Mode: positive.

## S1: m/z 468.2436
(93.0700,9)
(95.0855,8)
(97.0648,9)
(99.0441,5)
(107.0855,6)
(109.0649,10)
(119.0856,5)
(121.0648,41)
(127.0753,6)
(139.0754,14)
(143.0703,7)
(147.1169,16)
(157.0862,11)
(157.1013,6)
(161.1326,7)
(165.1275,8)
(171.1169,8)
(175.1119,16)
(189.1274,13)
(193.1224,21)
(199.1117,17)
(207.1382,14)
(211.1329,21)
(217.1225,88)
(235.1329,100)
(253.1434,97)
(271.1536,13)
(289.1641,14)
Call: Likely formula C20H34O11 ([M+NH4]+, ion C20H38NO11+). tR 151 s.
Peak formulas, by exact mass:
  93.0700 C7H9+
  95.0855 C7H11+
  97.0648 C6H9O+
  99.0441 C5H7O2+
  107.0855 C8H11+
  109.0649 C7H9O+
  119.0856 C9H11+
  121.0648 C8H9O+
  127.0753 C7H11O2+
  139.0754 C8H11O2+
  143.0703 C7H11O3+
  147.1169 C11H15+
  157.0862 C8H13O3+
  157.1013 C12H13+
  161.1326 C12H17+
  165.1275 C11H17O+
  171.1169 C13H15+
  175.1119 C12H15O+
  189.1274 C13H17O+
  193.1224 C12H17O2+
  199.1117 C14H15O+
  207.1382 C13H19O2+
  211.1329 C12H19O3+
  217.1225 C14H17O2+
  235.1329 C14H19O3+
  253.1434 C14H21O4+
  271.1536 C14H23O5+
  289.1641 C14H25O6+

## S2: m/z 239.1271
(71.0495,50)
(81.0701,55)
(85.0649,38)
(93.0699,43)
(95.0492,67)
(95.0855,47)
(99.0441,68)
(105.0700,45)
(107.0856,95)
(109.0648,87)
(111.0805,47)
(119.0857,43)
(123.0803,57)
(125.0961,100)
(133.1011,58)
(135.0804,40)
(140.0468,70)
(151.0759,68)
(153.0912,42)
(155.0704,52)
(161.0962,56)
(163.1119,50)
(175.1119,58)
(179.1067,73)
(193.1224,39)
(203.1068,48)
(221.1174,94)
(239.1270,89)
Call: Ion formula C13H19O4+; adduct and structure open. tR 153 s.
Peak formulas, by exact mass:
  71.0495 C4H7O+
  81.0701 C6H9+
  85.0649 C5H9O+
  93.0699 C7H9+
  95.0492 C6H7O+
  95.0855 C7H11+
  99.0441 C5H7O2+
  105.0700 C8H9+
  107.0856 C8H11+
  109.0648 C7H9O+
  111.0805 C7H11O+
  119.0857 C9H11+
  140.0468 C7H8O3+•
  151.0759 C9H11O2+ (C4H8O2 lost)
  153.0912 C9H13O2+ (C4H6O2 lost)
  155.0704 C8H11O3+ (C5H8O lost)
  161.0962 C11H13O+ (C2H6O3 lost)
  163.1119 C11H15O+ (C2H4O3 lost)
  175.1119 C12H15O+ (CH2O2 + H2O lost)
  179.1067 C11H15O2+ (C2H4O2 lost)
  193.1224 C12H17O2+ (CH2O2 lost)
  203.1068 C13H15O2+ (2 H2O lost)
  221.1174 C13H17O3+ (H2O lost)
  239.1270 precursor

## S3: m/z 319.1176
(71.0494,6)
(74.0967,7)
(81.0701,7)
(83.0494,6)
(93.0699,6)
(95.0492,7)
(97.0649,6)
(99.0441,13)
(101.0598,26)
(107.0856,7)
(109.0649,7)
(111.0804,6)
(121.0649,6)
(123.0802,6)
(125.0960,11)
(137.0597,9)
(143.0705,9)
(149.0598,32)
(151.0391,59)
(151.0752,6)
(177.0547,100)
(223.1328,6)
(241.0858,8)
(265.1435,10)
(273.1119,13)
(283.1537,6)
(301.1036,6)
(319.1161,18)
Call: Likely formula C17H18O6 ([M+H]+, ion C17H19O6+). tR 153 s.
Ranked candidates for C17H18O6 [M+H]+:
  COc1cc(C(=O)C(CO)c2ccc(O)c(OC)c2)ccc1O (41%)
  Erone, COc1cc(C(=O)C(CO)Oc2ccccc2OC)ccc1O (18%)
  COc1ccc(C(=O)C(O)Cc2ccc(O)c(OC)c2)c(O)c1 (7%)
  COc1ccc(O)c(C(=O)C(CO)c2ccc(OC)c(O)c2)c1 (4%)
  not listed (30%)
Peak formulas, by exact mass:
  71.0494 C4H7O+
  81.0701 C6H9+
  83.0494 C5H7O+
  93.0699 C7H9+
  95.0492 C6H7O+
  97.0649 C6H9O+
  99.0441 C5H7O2+
  101.0598 C5H9O2+
  107.0856 C8H11+
  109.0649 C7H9O+
  111.0804 C7H11O+
  121.0649 C8H9O+
  137.0597 C8H9O2+
  143.0705 C7H11O3+
  149.0598 C9H9O2+
  151.0391 C8H7O3+
  151.0752 C9H11O2+
  177.0547 C10H9O3+
  241.0858 C15H13O3+ (C2H6O3 lost)
  273.1119 C16H17O4+ (CH2O2 lost)
  319.1161 precursor

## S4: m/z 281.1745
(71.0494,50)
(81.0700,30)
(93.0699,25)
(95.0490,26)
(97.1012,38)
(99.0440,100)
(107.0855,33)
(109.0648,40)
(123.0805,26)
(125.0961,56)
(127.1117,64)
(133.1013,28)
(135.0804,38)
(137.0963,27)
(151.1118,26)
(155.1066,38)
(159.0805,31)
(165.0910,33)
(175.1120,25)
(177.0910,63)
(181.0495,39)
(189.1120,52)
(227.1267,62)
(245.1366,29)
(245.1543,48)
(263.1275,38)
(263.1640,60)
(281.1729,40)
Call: Ion formula C16H25O4+; adduct and structure open. tR 153 s.
Peak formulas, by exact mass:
  71.0494 C4H7O+
  81.0700 C6H9+
  93.0699 C7H9+
  95.0490 C6H7O+
  97.1012 C7H13+
  99.0440 C5H7O2+
  107.0855 C8H11+
  109.0648 C7H9O+
  127.1117 C8H15O+
  137.0963 C9H13O+
  151.1118 C10H15O+
  155.1066 C9H15O2+
  165.0910 C10H13O2+
  175.1120 C12H15O+
  177.0910 C11H13O2+
  181.0495 C9H9O4+
  189.1120 C9H17O4+ (C7H8 lost)
  227.1267 C12H19O4+ (C4H6 lost)
  245.1543 C16H21O2+ (2 H2O lost)
  263.1640 C16H23O3+ (H2O lost)
  281.1729 precursor

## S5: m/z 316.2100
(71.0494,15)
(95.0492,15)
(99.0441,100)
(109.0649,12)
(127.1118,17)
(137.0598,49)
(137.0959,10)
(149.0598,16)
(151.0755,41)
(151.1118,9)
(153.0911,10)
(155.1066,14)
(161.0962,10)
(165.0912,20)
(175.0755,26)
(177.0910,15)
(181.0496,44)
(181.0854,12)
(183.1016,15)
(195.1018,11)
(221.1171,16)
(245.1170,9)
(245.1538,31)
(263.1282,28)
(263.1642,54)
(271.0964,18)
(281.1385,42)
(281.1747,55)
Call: Likely formula C16H26O5 ([M+NH4]+, ion C16H30NO5+). tR 154 s.
Peak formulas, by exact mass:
  71.0494 C4H7O+
  95.0492 C6H7O+
  99.0441 C5H7O2+
  109.0649 C7H9O+
  127.1118 C8H15O+
  137.0598 C8H9O2+
  137.0959 C9H13O+
  149.0598 C9H9O2+
  151.0755 C9H11O2+
  151.1118 C10H15O+
  153.0911 C9H13O2+
  155.1066 C9H15O2+
  161.0962 C11H13O+
  165.0912 C10H13O2+
  183.1016 C10H15O3+
  221.1171 C13H17O3+ (C3H13NO2 lost)
  245.1538 C16H21O2+ (H9NO3 lost)
  263.1642 C16H23O3+ (2 H2O + NH3 lost)
  281.1747 C16H25O4+ (H2O + NH3 lost)

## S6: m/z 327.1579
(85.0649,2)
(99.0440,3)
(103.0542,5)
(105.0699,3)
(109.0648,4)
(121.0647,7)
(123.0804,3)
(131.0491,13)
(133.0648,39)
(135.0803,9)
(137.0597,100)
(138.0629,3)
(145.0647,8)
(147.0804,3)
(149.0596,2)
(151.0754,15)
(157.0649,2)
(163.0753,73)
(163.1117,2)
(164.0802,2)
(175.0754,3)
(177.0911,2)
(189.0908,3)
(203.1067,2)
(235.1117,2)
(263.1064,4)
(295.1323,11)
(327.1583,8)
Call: Ion formula C20H23O4+; adduct and structure open. tR 156 s.
Peak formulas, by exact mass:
  103.0542 C8H7+
  109.0648 C7H9O+
  121.0647 C8H9O+
  131.0491 C9H7O+
  133.0648 C9H9O+
  137.0597 C8H9O2+
  145.0647 C10H9O+
  151.0754 C9H11O2+
  163.0753 C10H11O2+
  263.1064 C18H15O2+ (C2H8O2 lost)
  295.1323 C19H19O3+ (CH4O lost)
  327.1583 precursor

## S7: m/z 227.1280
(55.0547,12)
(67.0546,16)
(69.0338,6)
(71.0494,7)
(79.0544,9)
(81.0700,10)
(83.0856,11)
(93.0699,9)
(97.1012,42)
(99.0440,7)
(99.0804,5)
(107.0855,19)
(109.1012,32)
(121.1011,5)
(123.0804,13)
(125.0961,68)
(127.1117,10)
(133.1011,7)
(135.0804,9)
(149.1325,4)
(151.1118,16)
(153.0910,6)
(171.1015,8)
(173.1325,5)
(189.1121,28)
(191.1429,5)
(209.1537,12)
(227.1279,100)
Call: Ion formula C12H19O4+; adduct and structure open. tR 156 s.
Peak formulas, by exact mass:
  55.0547 C4H7+
  67.0546 C5H7+
  69.0338 C4H5O+
  71.0494 C4H7O+
  79.0544 C6H7+
  81.0700 C6H9+
  83.0856 C6H11+
  93.0699 C7H9+
  97.1012 C7H13+
  99.0440 C5H7O2+
  99.0804 C6H11O+
  107.0855 C8H11+
  109.1012 C8H13+
  127.1117 C8H15O+
  149.1325 C11H17+ (CH2O4 lost)
  151.1118 C10H15O+ (C2H4O3 lost)
  153.0910 C9H13O2+ (C3H6O2 lost)
  171.1015 C9H15O3+ (C3H4O lost)
  189.1121 C9H17O4+ (C3H2 lost)
  227.1279 precursor

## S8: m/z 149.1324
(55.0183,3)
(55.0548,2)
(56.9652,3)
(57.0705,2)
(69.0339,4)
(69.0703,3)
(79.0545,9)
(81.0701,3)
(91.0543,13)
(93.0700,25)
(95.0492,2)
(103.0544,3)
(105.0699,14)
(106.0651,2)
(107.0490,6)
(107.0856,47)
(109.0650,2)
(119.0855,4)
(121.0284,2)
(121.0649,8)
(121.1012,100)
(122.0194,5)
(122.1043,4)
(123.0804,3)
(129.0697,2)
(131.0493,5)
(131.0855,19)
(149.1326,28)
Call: Ion formula C11H17+; adduct and structure open. Possibly formed in the source. tR 157 s.
Peak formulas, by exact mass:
  79.0545 C6H7+ (C5H10 lost)
  91.0543 C7H7+ (C4H10 lost)
  93.0700 C7H9+ (C4H8 lost)
  105.0699 C8H9+ (C3H8 lost)
  107.0856 C8H11+ (C3H6 lost)
  119.0855 C9H11+ (C2H6 lost)
  149.1326 precursor

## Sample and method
Organism or sample type: Homo sapiens
MS platform: Q Exactive
Material: feces
Extract: ethanol-water (9:1)
Clinical group: healthy
Method: C18 positive ESI, Q Exactive
Data set: Amerindians UrbanizationGradient
Keywords: feces, urine, skin, urban
MassIVE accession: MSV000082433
